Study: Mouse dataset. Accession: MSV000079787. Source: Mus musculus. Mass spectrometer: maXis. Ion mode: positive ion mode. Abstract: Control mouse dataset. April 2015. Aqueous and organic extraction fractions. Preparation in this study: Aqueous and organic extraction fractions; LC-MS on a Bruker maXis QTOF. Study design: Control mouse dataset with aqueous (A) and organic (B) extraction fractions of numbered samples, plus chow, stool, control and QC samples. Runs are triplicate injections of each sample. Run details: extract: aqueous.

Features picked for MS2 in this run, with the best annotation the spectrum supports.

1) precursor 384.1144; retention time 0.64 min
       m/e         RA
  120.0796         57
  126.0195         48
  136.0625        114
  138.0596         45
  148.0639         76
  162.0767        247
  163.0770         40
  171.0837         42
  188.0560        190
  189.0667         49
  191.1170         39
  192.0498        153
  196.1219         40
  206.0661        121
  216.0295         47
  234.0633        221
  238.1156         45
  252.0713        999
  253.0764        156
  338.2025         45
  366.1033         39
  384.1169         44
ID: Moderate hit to S-N6-succinyladenosine, O=C(O)CC(Nc1ncnc2c1ncn2C1OC(CO)C(O)C1O)C(=O)O; C14H17N5O8 as [M+H]+. The formula is firmer than the structure.
Fragment ions: 192.0498 C6H10NO6+; 234.0633 C11H10N2O4+•; 384.1169 C14H18N5O8+ precursor

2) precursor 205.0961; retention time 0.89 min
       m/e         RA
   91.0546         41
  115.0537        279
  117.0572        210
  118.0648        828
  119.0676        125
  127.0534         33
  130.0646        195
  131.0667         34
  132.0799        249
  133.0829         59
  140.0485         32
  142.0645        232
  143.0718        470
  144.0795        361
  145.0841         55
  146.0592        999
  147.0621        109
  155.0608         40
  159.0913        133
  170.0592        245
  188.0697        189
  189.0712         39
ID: [M+H]+, C11H12N2O2, NC(Cc1c[nH]c2ccccc12)C(=O)O, Tryptophan [level 2].
Fragment ions: 91.0546 C7H7+; 115.0537 C9H7+ loss of C2H6N2O2; 117.0572 C8H7N+•; 118.0648 C8H8N+ loss of C3H5NO2; 127.0534 C10H7+ loss of CH6N2O2; 130.0646 C9H8N+ indolylmethyl (quinolinium); 132.0799 C9H10N+ loss of C2H3NO2; 142.0645 C10H8N+ loss of CH5NO2; 143.0718 C10H9N+•; 144.0795 C10H10N+ loss of CH3NO2; 146.0592 C9H8NO+ loss of C2H5NO; 159.0913 C10H11N2+ tryptophan immonium; 170.0592 C11H8NO+ loss of H2O + NH3; 188.0697 C11H10NO2+ loss of NH3

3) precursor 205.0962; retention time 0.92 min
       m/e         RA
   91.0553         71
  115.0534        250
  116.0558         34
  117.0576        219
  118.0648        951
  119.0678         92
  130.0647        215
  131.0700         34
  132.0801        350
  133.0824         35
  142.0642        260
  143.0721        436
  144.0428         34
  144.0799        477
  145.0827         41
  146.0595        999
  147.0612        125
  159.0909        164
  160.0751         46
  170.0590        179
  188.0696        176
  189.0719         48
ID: [M+H]+, C11H12N2O2, NC(Cc1c[nH]c2ccccc12)C(=O)O, Tryptophan [level 2].
Fragment ions: 115.0534 C9H7+ loss of C2H6N2O2; 117.0576 C8H7N+•; 118.0648 C8H8N+ loss of C3H5NO2; 130.0647 C9H8N+ indolylmethyl (quinolinium); 132.0801 C9H10N+ loss of C2H3NO2; 142.0642 C10H8N+ loss of CH5NO2; 143.0721 C10H9N+•; 144.0799 C10H10N+ loss of CH3NO2; 146.0595 C9H8NO+ loss of C2H5NO; 159.0909 C10H11N2+ tryptophan immonium; 170.0590 C11H8NO+ loss of H2O + NH3; 188.0696 C11H10NO2+ loss of NH3

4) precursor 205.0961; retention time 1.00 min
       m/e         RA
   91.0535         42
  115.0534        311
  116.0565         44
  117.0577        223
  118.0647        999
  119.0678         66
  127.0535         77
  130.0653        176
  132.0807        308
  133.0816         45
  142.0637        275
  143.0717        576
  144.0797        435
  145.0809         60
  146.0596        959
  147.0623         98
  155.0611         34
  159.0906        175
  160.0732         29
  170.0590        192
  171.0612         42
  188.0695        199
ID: Level 2: Tryptophan | C11H12N2O2 | [M+H]+ | O=C(O)C(N)Cc1c[nH]c2ccccc12.
Fragment ions: 91.0535 C7H7+; 115.0534 C9H7+ loss of C2H6N2O2; 117.0577 C8H7N+•; 118.0647 C8H8N+ loss of C3H5NO2; 127.0535 C10H7+ loss of CH6N2O2; 130.0653 C9H8N+ indolylmethyl (quinolinium); 132.0807 C9H10N+ loss of C2H3NO2; 142.0637 C10H8N+ loss of CH5NO2; 143.0717 C10H9N+•; 144.0797 C10H10N+ loss of CH3NO2; 146.0596 C9H8NO+ loss of C2H5NO; 159.0906 C10H11N2+ tryptophan immonium; 170.0590 C11H8NO+ loss of H2O + NH3; 188.0695 C11H10NO2+ loss of NH3

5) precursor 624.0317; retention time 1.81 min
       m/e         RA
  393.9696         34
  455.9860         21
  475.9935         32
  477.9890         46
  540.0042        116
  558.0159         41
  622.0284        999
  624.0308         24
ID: Unknown.

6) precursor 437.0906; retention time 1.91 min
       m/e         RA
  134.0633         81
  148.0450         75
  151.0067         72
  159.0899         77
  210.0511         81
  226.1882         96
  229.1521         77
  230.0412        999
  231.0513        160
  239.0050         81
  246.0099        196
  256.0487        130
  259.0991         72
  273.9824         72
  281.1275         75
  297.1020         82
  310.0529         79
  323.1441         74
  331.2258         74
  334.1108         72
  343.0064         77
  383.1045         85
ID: No annotation.

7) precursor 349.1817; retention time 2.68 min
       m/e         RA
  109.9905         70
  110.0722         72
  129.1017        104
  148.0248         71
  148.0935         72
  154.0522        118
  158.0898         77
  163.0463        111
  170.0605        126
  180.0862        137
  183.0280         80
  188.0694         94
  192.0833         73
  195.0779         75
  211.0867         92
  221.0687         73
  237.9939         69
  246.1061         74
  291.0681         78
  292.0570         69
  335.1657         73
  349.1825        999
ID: No annotation.

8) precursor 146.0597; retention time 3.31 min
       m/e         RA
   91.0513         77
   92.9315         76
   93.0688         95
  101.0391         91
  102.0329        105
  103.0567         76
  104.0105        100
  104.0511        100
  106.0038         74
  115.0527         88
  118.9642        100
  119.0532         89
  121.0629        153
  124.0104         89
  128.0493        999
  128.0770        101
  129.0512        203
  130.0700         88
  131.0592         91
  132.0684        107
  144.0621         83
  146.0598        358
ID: Composition C9H8NO+; not identified further. Estimated probability 0.99.
Fragment ions: 101.0391 C8H5+ loss of CH3NO; 102.0329 C7H4N+ loss of C2H4O; 128.0493 C9H6N+ loss of H2O; 146.0598 C9H8NO+ precursor
